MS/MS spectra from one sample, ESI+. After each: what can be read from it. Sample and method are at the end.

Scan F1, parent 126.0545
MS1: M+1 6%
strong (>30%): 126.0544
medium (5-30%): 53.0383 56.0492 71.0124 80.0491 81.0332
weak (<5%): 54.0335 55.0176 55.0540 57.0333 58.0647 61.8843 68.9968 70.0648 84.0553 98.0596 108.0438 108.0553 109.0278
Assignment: Likely formula C6H7NO2 ([M+H]+, ion C6H8NO2+). Estimated probability 0.99. Retention time: 303 s. Energy setting: 35.
Chance of each structure for C6H7NO2 [M+H]+: 2-methyl-4H-1,4-oxazepin-5-one, CC1=CNC(=O)C=CO1: 0.06; Cc1occc(=O)c1N (in silico): 0.04; Cc1c(N)occc1=O (in silico): 0.03; not listed: 0.87
Peak assignments: 126.0544 precursor; 109.0278 C6H5O2+; 108.0438 C6H6NO+; 98.0596 C5H8NO+; 81.0332 C5H5O+; 80.0491 C5H6N+; 71.0124 C3H3O2+; 70.0648 C4H8N+; 68.9968 C3HO2+; 57.0333 C3H5O+; 56.0492 C3H6N+; 55.0540 C4H7+; 55.0176 C3H3O+; 54.0335 C3H4N+; 53.0383 C4H5+

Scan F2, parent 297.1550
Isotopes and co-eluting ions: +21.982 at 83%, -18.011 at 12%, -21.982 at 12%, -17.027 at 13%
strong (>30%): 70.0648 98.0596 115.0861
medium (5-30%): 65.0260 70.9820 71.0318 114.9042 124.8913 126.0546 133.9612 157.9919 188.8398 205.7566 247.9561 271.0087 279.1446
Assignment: Likely formula C13H20N4O4 ([M+H]+, ion C13H21N4O4+). Estimated probability 0.95. Retention time: 304 s. Energy setting: 35.
Chance of each structure for C13H20N4O4 [M+H]+: NC(=O)C1CCCN1C(=O)CNC(=O)C1CCCN1C=O (in silico): 0.13; CC(NC(=O)C1CCC(=O)N1)C(=O)N1CCCC1C(N)=O: 0.04; not listed: 0.83
Peak assignments: 279.1446 C13H19N4O3+; 126.0546 C6H8NO2+; 115.0861 C5H11N2O+; 98.0596 C5H8NO+; 70.0648 C4H8N+

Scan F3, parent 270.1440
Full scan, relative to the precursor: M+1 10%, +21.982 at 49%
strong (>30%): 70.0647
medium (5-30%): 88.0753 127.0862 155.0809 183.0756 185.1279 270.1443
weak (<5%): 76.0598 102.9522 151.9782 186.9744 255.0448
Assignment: Likely formula C12H19N3O4 ([M+H]+, ion C12H20N3O4+). Likely class: Carboxylic acids and derivatives. Estimated probability 0.99. Retention time: 305 s. Energy setting: 35.
Peak assignments: 270.1443 precursor; 185.1279 C9H17N2O2+; 183.0756 C8H11N2O3+; 155.0809 C7H11N2O2+; 127.0862 C6H11N2O+; 88.0753 C4H10NO+; 70.0647 C4H8N+

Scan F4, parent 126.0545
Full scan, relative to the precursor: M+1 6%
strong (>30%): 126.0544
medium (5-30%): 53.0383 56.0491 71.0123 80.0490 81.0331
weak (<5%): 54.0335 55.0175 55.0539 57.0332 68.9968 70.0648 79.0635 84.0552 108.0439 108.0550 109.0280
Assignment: Ion formula C6H8NO2+; adduct and structure open. Estimated probability 1.00. Retention time: 306 s. Energy setting: 35.
Peak assignments: 126.0544 precursor; 109.0280 C6H5O2+; 108.0439 C6H6NO+; 81.0331 C5H5O+; 80.0490 C5H6N+; 71.0123 C3H3O2+; 70.0648 C4H8N+; 68.9968 C3HO2+; 57.0332 C3H5O+; 56.0491 C3H6N+; 55.0539 C4H7+; 55.0175 C3H3O+; 54.0335 C3H4N+; 53.0383 C4H5+

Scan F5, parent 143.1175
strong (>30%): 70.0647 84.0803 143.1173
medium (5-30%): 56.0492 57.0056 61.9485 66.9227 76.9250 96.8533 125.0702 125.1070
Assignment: Ion formula C7H15N2O+; adduct and structure open. Estimated probability 0.99. Retention time: 308 s. Energy setting: 35.
Peak assignments: 143.1173 precursor; 125.1070 C7H13N2+; 84.0803 C5H10N+; 70.0647 C4H8N+; 56.0492 C3H6N+

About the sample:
Species: Homo sapiens
MS platform: Obitrap ID-X Tribrid
Decomposition stage: Fresh
Clinical group: deceased body donor
Material: tibial bone
Method: HILIC, positive ESI, metabolomics
Time: 2-10 days (fresh, pre-placement)
Data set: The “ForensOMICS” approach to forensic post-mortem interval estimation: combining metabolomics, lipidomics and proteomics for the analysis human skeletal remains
